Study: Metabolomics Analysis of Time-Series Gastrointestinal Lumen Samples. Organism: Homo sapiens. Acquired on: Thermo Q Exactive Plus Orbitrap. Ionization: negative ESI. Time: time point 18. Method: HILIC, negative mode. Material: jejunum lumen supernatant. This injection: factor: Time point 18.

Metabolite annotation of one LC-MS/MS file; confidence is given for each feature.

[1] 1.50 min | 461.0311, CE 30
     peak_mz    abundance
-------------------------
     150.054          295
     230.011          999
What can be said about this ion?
Ion formula C16H17N2O10S2-; adduct and structure open.
Annotated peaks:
  m/z 150.054 C8H8NO2-

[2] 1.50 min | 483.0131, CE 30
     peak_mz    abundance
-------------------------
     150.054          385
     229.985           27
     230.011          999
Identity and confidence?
Ion formula C16H16N2NaO10S2-; adduct and structure open. This ion alone may not settle the call.
Annotated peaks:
  m/z 150.054 C8H8NO2-

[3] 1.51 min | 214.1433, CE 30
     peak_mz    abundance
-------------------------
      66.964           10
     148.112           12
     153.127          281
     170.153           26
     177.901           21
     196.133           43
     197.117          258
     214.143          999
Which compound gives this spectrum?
Ion C11H20NO3-, likely [M-H]- of C11H21NO3; structure open.
Ranked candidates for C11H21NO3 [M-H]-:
  11-amino-11-oxoundecanoic acid, NC(=O)CCCCCCCCCC(=O)O (in silico) (0.15)
  not listed (0.85)
Annotated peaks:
  m/z 214.143 C11H20NO3- precursor
  m/z 197.117 C11H17O3- (loss of NH3)
  m/z 196.133 C11H18NO2- (loss of H2O)
  m/z 170.153 C10H20NO- (loss of CO2)
  m/z 153.127 C10H17O- (loss of CH3NO2)
  m/z 148.112 C10H14N- (loss of CH6O3)

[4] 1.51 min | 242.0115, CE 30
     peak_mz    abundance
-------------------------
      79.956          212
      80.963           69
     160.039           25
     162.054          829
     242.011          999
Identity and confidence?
Ion C9H8NO5S-, likely [M-H]- of C9H9NO5S; structure open.
Annotated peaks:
  m/z 242.011 C9H8NO5S- precursor
  m/z 162.054 C9H8NO2- (loss of SO3)
  m/z 80.963 HO3S-

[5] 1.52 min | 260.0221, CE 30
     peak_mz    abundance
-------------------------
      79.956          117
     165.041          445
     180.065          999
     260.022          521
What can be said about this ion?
Ion C9H10NO6S-, likely [M-H]- of C9H11NO6S; structure open.
Ranked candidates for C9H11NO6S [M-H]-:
  (4-acetamido-2-methoxyphenyl) hydrogen sulfate, COc1cc(NC(C)=O)ccc1OS(=O)(=O)O (0.33)
  not listed (0.67)
Annotated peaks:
  m/z 260.022 C9H10NO6S- precursor
  m/z 180.065 C9H10NO3- (loss of SO3)
  m/z 165.041 C8H7NO3-•

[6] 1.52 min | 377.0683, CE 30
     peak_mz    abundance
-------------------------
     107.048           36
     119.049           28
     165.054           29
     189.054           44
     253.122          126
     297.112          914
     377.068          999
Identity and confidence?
Ion C18H17O7S-, likely [M-H]- of C18H18O7S; structure open.
Ranked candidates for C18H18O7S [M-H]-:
  Enterolactone 3''-sulfate, O=C1OCC(Cc2cccc(OS(=O)(=O)O)c2)C1Cc1cccc(O)c1 (0.27)
  Enterolactone 3'-sulfate, O=C1OCC(Cc2cccc(O)c2)C1Cc1cccc(OS(=O)(=O)O)c1 (0.27)
  not listed (0.46)
Annotated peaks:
  m/z 377.068 C18H17O7S- precursor
  m/z 297.112 C18H17O4- (loss of SO3)
  m/z 253.122 C17H17O2-
  m/z 189.054 C11H9O3-

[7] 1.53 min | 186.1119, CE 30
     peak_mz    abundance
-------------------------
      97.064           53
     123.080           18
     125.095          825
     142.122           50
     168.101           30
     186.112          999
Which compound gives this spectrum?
Ion formula C9H16NO3-; adduct and structure open.
Annotated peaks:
  m/z 186.112 C9H16NO3- precursor
  m/z 142.122 C8H16NO- (loss of CO2)
  m/z 125.095 C8H13O- (loss of CH3NO2)
  m/z 97.064 C6H9O- (loss of C3H7NO2)

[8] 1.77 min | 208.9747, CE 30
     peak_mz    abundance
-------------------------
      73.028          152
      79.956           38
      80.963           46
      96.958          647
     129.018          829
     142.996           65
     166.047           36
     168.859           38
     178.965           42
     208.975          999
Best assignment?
Best ion formula, uncertain: C5H5O7S-.
Annotated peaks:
  m/z 208.975 C5H5O7S- precursor
  m/z 178.965 C4H3O6S- (loss of CH2O)
  m/z 142.996 C5H3O5- (loss of H2O2S)
  m/z 129.018 C5H5O4- (loss of SO3)
  m/z 96.958 HO4S-
  m/z 80.963 HO3S-
